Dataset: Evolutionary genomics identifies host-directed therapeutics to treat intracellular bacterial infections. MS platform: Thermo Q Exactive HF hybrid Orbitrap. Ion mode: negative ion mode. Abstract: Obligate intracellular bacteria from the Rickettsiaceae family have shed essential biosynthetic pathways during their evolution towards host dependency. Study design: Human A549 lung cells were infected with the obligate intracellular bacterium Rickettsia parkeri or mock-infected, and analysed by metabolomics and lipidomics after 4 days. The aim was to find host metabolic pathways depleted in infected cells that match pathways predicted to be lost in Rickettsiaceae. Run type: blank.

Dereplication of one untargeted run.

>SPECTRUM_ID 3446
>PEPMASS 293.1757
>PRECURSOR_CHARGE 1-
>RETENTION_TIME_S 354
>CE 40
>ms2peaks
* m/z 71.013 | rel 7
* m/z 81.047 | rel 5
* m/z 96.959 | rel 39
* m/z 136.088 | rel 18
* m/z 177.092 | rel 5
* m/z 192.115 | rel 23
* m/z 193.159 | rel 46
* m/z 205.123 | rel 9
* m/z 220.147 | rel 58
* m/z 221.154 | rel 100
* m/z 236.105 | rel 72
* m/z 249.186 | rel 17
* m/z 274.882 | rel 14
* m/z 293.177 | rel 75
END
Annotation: Level 4: C17H25O4-.
Peak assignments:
293.177 C17H25O4- precursor
249.186 C16H25O2- (loss of CO2)
236.105 C13H16O4-•
221.154 C14H21O2- (loss of C3H4O2)
220.147 C14H20O2-•
205.123 C13H17O2- (loss of C4H8O2)
193.159 C13H21O- (loss of C4H4O3)
192.115 C12H16O2-•
177.092 C11H13O2- (loss of C6H12O2)

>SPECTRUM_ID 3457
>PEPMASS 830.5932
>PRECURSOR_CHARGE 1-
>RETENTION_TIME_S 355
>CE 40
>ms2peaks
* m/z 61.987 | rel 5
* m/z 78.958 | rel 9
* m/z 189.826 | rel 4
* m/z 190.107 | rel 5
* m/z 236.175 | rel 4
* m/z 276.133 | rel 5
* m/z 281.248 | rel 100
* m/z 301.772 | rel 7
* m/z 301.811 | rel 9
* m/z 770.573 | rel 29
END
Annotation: Fragments are those of a phosphatidylcholine. Mass fits PC 18:1_18:1, C44H84NO8P, as [M+HCOO]-. Chain lengths come from the fragments; sn-positions and double-bond positions are open.
Peak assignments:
770.573 C43H81NO8P- (loss of C2H4O2)
281.248 C18H33O2-

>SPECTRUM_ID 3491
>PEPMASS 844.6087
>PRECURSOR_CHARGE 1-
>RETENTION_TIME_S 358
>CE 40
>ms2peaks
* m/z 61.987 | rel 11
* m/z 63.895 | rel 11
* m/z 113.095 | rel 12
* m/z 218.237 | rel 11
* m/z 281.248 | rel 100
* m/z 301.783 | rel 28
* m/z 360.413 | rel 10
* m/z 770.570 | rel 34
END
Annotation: Lipid: PC 18:1_18:1 (C44H84NO8P, [M+CH3COO]-).
Peak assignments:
770.570 C43H81NO8P- (loss of C3H6O2)
281.248 C18H33O2-

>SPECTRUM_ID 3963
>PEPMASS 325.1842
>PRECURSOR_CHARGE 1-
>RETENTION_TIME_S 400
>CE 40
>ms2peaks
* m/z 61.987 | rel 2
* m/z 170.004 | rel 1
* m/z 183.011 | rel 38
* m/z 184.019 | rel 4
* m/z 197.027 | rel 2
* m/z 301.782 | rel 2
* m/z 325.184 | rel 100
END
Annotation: Likely formula C18H30O3S ([M-H]-, ion C18H29O3S-). Class: Benzene and substituted derivatives. Estimated probability 0.99.
Candidates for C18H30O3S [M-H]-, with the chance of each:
4-dodecan-3-ylbenzenesulfonic acid, CCCCCCCCCC(CC)c1ccc(S(=O)(=O)O)cc1 (0.17)
4-dodecan-6-ylbenzenesulfonic acid, CCCCCCC(CCCCC)c1ccc(S(=O)(=O)O)cc1 (0.12)
4-dodecan-2-ylbenzenesulfonic acid, CCCCCCCCCCC(C)c1ccc(S(=O)(=O)O)cc1 (0.06)
Dodecylbenzenesulfonic acid, CCCCCCCCCCCCc1ccc(S(=O)(=O)O)cc1 (0.05)
something else (0.60)
Peak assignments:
325.184 C18H29O3S- precursor
197.027 C9H9O3S- (loss of C9H20)
183.011 C8H7O3S- (loss of C10H22)

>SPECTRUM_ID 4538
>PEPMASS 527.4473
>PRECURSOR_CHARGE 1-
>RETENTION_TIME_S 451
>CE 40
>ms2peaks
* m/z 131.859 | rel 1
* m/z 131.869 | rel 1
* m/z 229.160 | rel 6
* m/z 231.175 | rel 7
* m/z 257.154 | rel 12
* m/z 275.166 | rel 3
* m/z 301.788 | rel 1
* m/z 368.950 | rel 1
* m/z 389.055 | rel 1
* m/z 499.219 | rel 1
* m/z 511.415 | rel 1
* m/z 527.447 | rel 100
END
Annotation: Likely formula C35H60O3 ([M-H]-, ion C35H59O3-). Estimated probability 0.98.
Candidates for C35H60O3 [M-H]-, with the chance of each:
CCCCCCCCCCCCCCCCCCOC(=O)C=Cc1cc(C(C)(C)C)c(O)c(C(C)(C)C)c1 (0.23)
CCCCCCCCCCCCCCCCCCOC(=O)C=Cc1cc(C(C)(C)C)cc(C(C)(C)C)c1O (0.08)
octadecyl 2-(3,5-ditert-butyl-2-hydroxyphenyl)prop-2-enoate, C=C(C(=O)OCCCCCCCCCCCCCCCCCC)c1cc(C(C)(C)C)cc(C(C)(C)C)c1O (0.03)
something else (0.66)
Peak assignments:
527.447 C35H59O3- precursor
511.415 C34H55O3- (loss of CH4)
275.166 C17H23O3-
257.154 C17H21O2-
231.175 C16H23O-
229.160 C16H21O-

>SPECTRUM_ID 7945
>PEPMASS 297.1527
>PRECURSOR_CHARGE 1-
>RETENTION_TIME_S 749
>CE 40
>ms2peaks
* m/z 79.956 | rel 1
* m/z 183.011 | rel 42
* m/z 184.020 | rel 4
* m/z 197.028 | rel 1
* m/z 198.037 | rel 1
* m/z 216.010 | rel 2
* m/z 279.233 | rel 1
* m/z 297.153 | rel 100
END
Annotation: Likely formula C16H26O3S ([M-H]-, ion C16H25O3S-). Estimated probability 0.99.
Candidates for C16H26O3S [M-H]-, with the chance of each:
4-decan-3-ylbenzenesulfonic acid, CCCCCCCC(CC)c1ccc(S(=O)(=O)O)cc1 (0.19)
4-decan-2-ylbenzenesulfonic acid, CCCCCCCCC(C)c1ccc(S(=O)(=O)O)cc1 (0.07)
4-decylbenzenesulfonic acid, CCCCCCCCCCc1ccc(S(=O)(=O)O)cc1 (0.05)
4-decan-5-ylbenzenesulfonic acid, CCCCCC(CCCC)c1ccc(S(=O)(=O)O)cc1 (0.04)
C10-LAS, CCCCCCC(CCC)c1ccc(S(=O)(=O)O)cc1 (0.04)
something else (0.61)
Peak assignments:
297.153 C16H25O3S- precursor
184.020 C8H8O3S-•
183.011 C8H7O3S- (loss of C8H18)
